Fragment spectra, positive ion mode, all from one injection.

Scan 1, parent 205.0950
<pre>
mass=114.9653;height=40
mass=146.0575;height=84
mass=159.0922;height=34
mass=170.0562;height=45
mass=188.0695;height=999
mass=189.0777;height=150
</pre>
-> C11H12N2O2, seen as [M+H]+; assigned to Tryptophan, NC(Cc1c[nH]c2ccccc12)C(=O)O. Class: Indoles and derivatives. Retention time: 1.7 min.
Ranked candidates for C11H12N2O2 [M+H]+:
Tryptophan, NC(Cc1c[nH]c2ccccc12)C(=O)O, p=0.96
not listed, p=0.04
Annotated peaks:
m/z 188.0695 C11H10NO2+
m/z 189.0777 C11H11NO2+•

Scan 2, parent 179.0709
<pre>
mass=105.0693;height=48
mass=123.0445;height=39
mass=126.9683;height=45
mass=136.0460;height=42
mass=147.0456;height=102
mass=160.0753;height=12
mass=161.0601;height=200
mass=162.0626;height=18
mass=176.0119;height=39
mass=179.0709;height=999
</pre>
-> C10H11O3+; most likely C10H10O3 as [M+H]+. No structure assigned. Retention time: 3.2 min.
Ranked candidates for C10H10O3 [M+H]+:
Coniferyl aldehyde, COc1cc(C=CC=O)ccc1O, p=0.18
not listed, p=0.82
Annotated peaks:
m/z 105.0693 C8H9+
m/z 123.0445 C7H7O2+
m/z 161.0601 C10H9O2+
m/z 179.0709 C10H11O3+ precursor

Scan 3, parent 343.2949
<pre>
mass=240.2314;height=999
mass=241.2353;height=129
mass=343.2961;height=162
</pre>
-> Ion formula C19H39N2O3+; adduct and structure open. Class: Carboxylic acids and derivatives. Retention time: 4.7 min.
Annotated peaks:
m/z 240.2314 C15H30NO+
m/z 343.2961 C19H39N2O3+ precursor

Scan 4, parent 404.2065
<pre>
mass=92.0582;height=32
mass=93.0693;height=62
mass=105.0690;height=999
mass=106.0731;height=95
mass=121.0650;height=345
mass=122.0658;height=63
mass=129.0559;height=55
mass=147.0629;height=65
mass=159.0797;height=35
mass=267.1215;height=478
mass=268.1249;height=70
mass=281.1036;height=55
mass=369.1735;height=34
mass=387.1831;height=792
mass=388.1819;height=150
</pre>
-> C22H30NO6+; most likely C22H26O6 as [M+NH4]+. No structure assigned. Retention time: 4.8 min.
Ranked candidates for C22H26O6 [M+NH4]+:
Cc1ccc(C2OC3COC(c4ccc(C)cc4)OC3C(C(O)CO)O2)cc1, p=0.47
Cc1cccc(C2OC3COC(c4cccc(C)c4)OC3C(C(O)CO)O2)c1, p=0.06
Cc1ccccc1C1OC2COC(c3ccccc3C)OC2C(C(O)CO)O1, p=0.05
Cc1ccc(C2OCC(C3OC(c4ccc(C)cc4)OC3C(O)CO)O2)cc1, p=0.04
not listed, p=0.38
Annotated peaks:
m/z 93.0693 C7H9+
m/z 105.0690 C8H9+
m/z 121.0650 C8H9O+
m/z 267.1215 C14H19O5+
m/z 281.1036 C14H17O6+

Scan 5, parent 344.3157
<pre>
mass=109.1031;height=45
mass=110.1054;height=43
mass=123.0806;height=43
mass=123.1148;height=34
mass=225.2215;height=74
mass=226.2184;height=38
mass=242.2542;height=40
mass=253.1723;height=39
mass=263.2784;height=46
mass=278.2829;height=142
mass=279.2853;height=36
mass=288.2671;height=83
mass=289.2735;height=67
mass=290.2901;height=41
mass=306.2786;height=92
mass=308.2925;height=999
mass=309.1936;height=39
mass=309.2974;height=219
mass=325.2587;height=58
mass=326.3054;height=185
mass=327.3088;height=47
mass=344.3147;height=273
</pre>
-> C20H42NO3+; most likely C20H41NO3 as [M+H]+. No structure assigned. Retention time: 5.4 min.
Annotated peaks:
m/z 123.0806 C8H11O+
m/z 225.2215 C15H29O+
m/z 278.2829 C19H36N+
m/z 289.2735 C17H37O3+
m/z 308.2925 C20H38NO+
m/z 326.3054 C20H40NO2+
m/z 344.3147 C20H42NO3+ precursor

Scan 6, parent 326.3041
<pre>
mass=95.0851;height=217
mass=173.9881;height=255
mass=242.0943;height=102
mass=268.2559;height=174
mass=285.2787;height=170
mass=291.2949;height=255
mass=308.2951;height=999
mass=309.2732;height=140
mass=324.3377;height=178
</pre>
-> Ion formula C20H40NO2+; adduct and structure open. Retention time: 5.4 min.
Annotated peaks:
m/z 95.0851 C7H11+
m/z 285.2787 C18H37O2+
m/z 308.2951 C20H38NO+

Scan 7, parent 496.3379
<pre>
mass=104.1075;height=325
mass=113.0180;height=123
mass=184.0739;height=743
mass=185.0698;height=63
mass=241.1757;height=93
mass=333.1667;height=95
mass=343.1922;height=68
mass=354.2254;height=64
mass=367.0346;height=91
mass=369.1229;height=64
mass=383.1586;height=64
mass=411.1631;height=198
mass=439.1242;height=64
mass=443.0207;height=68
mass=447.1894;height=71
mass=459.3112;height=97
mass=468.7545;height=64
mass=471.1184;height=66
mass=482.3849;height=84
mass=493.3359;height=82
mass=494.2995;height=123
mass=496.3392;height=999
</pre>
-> Fragments are those of a lysophosphatidylcholine. Mass fits LPC 16:0, C24H50NO7P, as [M+H]+. Retention time: 5.9 min.
Annotated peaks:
m/z 104.1075 C5H14NO+
m/z 184.0739 C5H15NO4P+
m/z 496.3392 C24H51NO7P+ precursor

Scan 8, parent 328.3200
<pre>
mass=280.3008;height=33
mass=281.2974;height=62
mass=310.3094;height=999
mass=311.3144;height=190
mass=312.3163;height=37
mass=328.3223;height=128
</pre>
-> Ion formula C20H42NO2+; adduct and structure open. Retention time: 6.0 min.
Annotated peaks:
m/z 310.3094 C20H40NO+
m/z 328.3223 C20H42NO2+ precursor

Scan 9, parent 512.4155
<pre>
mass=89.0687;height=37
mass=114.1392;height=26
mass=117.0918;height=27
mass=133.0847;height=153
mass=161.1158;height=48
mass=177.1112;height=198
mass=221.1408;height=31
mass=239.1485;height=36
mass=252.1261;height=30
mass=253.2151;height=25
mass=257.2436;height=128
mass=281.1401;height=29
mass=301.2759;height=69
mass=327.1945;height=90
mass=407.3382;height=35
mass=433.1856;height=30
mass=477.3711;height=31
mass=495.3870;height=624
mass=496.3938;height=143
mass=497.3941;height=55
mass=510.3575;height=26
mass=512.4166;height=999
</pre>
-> C26H58NO8+; most likely C26H54O8 as [M+NH4]+. No structure assigned. Class: Organooxygen compounds. Retention time: 6.6 min.
Ranked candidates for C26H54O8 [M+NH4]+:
Dodecylheptaglycol, CCCCCCCCCCCCOCCOCCOCCOCCOCCOCCOCCO, p=0.42
not listed, p=0.58
Annotated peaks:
m/z 117.0918 C6H13O2+
m/z 133.0847 C6H13O3+
m/z 161.1158 C8H17O3+
m/z 177.1112 C8H17O4+
m/z 239.1485 C10H23O6+
m/z 407.3382 C22H47O6+
m/z 495.3870 C26H55O8+
m/z 512.4166 C26H58NO8+ precursor

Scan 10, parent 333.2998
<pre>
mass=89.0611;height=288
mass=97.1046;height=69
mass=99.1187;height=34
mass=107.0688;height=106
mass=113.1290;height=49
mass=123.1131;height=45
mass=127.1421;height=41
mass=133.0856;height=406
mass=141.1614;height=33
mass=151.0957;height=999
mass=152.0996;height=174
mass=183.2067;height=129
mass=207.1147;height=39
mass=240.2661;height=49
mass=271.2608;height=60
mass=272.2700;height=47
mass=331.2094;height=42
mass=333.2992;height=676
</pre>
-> C19H41O4+; most likely C19H40O4 as [M+H]+. No structure assigned. Class: Organooxygen compounds. Retention time: 7.0 min.
Ranked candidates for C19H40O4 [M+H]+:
2-[2-(2-tridecoxyethoxy)ethoxy]ethanol, CCCCCCCCCCCCCOCCOCCOCCO, p=0.51
2-[2-[2-(11-methyldodecoxy)ethoxy]ethoxy]ethanol, CC(C)CCCCCCCCCCOCCOCCOCCO, p=0.05
not listed, p=0.44
Annotated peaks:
m/z 151.0957 C6H15O4+
m/z 271.2608 C17H35O2+
m/z 333.2992 C19H41O4+ precursor

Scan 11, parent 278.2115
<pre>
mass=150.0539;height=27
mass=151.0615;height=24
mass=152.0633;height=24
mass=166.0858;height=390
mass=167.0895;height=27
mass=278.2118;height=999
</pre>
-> C17H27NO2, seen as [M+H]+; assigned to 2-Ethylhexyl 4-(dimethylamino)benzoate, CCCCC(CC)COC(=O)c1ccc(N(C)C)cc1. Class: Benzene and substituted derivatives. Retention time: 7.1 min.
Ranked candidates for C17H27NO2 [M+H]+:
2-Ethylhexyl 4-(dimethylamino)benzoate, CCCCC(CC)COC(=O)c1ccc(N(C)C)cc1, p=0.96
not listed, p=0.04
Annotated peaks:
m/z 150.0539 C8H8NO2+
m/z 166.0858 C9H12NO2+ (piece *OC(=O)c1ccc(N(C)C)cc1)
m/z 278.2118 C17H28NO2+ precursor

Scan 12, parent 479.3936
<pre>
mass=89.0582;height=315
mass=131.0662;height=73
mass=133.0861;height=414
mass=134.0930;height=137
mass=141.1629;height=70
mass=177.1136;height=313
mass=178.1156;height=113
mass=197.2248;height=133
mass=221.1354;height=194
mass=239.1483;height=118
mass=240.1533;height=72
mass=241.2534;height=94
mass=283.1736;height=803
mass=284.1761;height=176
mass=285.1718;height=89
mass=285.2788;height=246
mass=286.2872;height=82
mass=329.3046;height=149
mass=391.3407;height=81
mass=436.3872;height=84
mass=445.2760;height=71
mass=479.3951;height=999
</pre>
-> C26H55O7+; most likely C26H54O7 as [M+H]+. No structure assigned. Retention time: 7.2 min.
Ranked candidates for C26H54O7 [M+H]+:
3,6,9,12,15,18-Hexaoxadotriacontan-1-ol, CCCCCCCCCCCCCCOCCOCCOCCOCCOCCOCCO, p=0.47
not listed, p=0.53
Annotated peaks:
m/z 141.1629 C10H21+
m/z 197.2248 C14H29+
m/z 239.1483 C10H23O6+
m/z 241.2534 C16H33O+
m/z 283.1736 C12H27O7+
m/z 285.2788 C18H37O2+
m/z 329.3046 C20H41O3+
m/z 391.3407 C22H47O5+
m/z 479.3951 C26H55O7+ precursor

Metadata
Source: Homo sapiens
Acquired on: maXis
Preparation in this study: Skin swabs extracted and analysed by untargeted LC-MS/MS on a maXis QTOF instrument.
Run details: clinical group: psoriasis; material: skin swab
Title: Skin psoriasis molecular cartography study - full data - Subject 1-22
Keywords: Skin, Psoriasis
